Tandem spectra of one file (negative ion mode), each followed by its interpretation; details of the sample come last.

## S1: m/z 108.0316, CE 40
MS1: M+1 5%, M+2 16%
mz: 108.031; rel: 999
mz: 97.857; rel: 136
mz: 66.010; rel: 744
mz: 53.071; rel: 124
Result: Likely formula C3H3N5 ([M-H]-, ion C3H2N5-). Estimated probability 0.93. Eluted at 9.5 min.

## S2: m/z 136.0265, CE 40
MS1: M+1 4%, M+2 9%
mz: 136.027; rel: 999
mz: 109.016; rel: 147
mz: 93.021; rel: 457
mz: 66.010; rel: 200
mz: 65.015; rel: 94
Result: Likely formula C4H3N5O ([M-H]-, ion C4H2N5O-). Estimated probability 0.99. Eluted at 9.5 min.
Peak formulas, by exact mass: 136.027 C4H2N5O- (precursor) | 65.015 C3HN2- loss of CHN3O

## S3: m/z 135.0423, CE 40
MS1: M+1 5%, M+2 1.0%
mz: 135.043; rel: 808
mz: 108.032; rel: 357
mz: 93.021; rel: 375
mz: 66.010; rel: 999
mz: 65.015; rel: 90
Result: Likely formula C4H4N6 ([M-H]-, ion C4H3N6-). Estimated probability 0.99. Eluted at 9.6 min.
Possible structures for C4H4N6 [M-H]- (probability): [1,2,4]triazolo[1,5-a][1,3,5]triazin-7-amine, Nc1ncnc2ncnn12 0.08 | 4,6-diamino-1,3,5-triazine-2-carbonitrile, N#Cc1nc(N)nc(N)n1 0.04 | not listed 0.88

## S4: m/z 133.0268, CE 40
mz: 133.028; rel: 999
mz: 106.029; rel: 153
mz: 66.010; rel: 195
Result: The ion is C4HN6-. May be an in-source fragment. Estimated probability 0.98. Eluted at 9.7 min.

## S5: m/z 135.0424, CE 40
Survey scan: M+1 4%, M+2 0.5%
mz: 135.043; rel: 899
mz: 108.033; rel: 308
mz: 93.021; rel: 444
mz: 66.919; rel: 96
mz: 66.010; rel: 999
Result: Likely formula C4H4N6 ([M-H]-, ion C4H3N6-). Estimated probability 0.99. Eluted at 9.7 min.
Possible structures for C4H4N6 [M-H]- (probability): [1,2,4]triazolo[1,5-a][1,3,5]triazin-7-amine, Nc1ncnc2ncnn12 0.08 | 4,6-diamino-1,3,5-triazine-2-carbonitrile, N#Cc1nc(N)nc(N)n1 0.04 | not listed 0.88

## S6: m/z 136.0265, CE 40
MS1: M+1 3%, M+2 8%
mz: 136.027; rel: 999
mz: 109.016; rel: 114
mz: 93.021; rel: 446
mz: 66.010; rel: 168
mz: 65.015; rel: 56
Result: Likely formula C4H3N5O ([M-H]-, ion C4H2N5O-). Estimated probability 1.00. Eluted at 9.7 min.
Peak formulas, by exact mass: 136.027 C4H2N5O- (precursor) | 65.015 C3HN2- loss of CHN3O

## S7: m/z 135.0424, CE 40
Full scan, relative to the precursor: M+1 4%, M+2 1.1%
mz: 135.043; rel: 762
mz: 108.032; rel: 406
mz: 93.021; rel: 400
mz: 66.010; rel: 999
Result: Likely formula C4H4N6 ([M-H]-, ion C4H3N6-). Estimated probability 0.99. Eluted at 9.8 min.
Possible structures for C4H4N6 [M-H]- (probability): [1,2,4]triazolo[1,5-a][1,3,5]triazin-7-amine, Nc1ncnc2ncnn12 0.08 | 4,6-diamino-1,3,5-triazine-2-carbonitrile, N#Cc1nc(N)nc(N)n1 0.04 | not listed 0.88

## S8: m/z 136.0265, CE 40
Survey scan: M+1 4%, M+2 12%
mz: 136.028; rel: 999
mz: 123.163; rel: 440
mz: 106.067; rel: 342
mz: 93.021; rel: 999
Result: Likely formula C4H3N5O ([M-H]-, ion C4H2N5O-). Estimated probability 0.94. Eluted at 9.8 min.

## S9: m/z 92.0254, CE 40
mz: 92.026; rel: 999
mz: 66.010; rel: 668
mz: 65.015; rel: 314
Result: Likely formula C4H3N3 ([M-H]-, ion C4H2N3-). Estimated probability 0.98. Eluted at 9.8 min.
Peak formulas, by exact mass: 92.026 C4H2N3- (precursor) | 65.015 C3HN2- loss of HCN

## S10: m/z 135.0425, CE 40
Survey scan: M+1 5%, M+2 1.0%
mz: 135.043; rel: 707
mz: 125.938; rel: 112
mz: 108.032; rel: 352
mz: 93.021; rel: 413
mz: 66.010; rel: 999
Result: Likely formula C4H4N6 ([M-H]-, ion C4H3N6-). Estimated probability 0.99. Eluted at 9.8 min.
Possible structures for C4H4N6 [M-H]- (probability): [1,2,4]triazolo[1,5-a][1,3,5]triazin-7-amine, Nc1ncnc2ncnn12 0.08 | 4,6-diamino-1,3,5-triazine-2-carbonitrile, N#Cc1nc(N)nc(N)n1 0.04 | not listed 0.88

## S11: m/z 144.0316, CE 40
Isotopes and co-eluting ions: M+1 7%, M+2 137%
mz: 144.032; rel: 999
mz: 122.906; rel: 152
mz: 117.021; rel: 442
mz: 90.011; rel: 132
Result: The ion is C6H2N5-. Estimated probability 0.96. Eluted at 9.9 min.
Peak formulas, by exact mass: 144.032 C6H2N5- (precursor) | 90.011 C4N3- loss of C2H2N2

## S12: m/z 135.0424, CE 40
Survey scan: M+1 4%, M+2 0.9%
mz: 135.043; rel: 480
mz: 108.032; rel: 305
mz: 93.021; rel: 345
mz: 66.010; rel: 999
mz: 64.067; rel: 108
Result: Likely formula C4H4N6 ([M-H]-, ion C4H3N6-). Estimated probability 0.99. Eluted at 9.9 min.
Possible structures for C4H4N6 [M-H]- (probability): [1,2,4]triazolo[1,5-a][1,3,5]triazin-7-amine, Nc1ncnc2ncnn12 0.08 | 4,6-diamino-1,3,5-triazine-2-carbonitrile, N#Cc1nc(N)nc(N)n1 0.04 | not listed 0.88

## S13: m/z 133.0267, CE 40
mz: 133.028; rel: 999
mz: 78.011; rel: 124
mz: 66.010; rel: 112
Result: The ion is C4HN6-. May be an in-source fragment. Estimated probability 0.97. Eluted at 9.9 min.
Peak formulas, by exact mass: 133.028 C4HN6- (precursor) | 78.011 C3N3- loss of CHN3

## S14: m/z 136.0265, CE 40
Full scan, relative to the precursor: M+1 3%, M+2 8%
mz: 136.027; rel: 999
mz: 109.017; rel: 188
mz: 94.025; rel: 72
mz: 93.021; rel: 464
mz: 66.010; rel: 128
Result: Likely formula C4H3N5O ([M-H]-, ion C4H2N5O-). Estimated probability 1.00. Eluted at 10.0 min.

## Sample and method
Instrument: Thermo Orbitrap Exploris 120
Sample metadata: run type: pooled QC; material: Colon; chromatography: HILIC; Atlantis Premier BEH Z-HILIC Column (2.1 × 100 mm, 1.7 μm)
Title: Metabolic Flux Analysis of Glycolysis and the Pentose Phosphate Pathway Using U-¹³C-Glucose Stable Isotope Tracing in WT type and TIGAR-knockout HIEC-6 cells
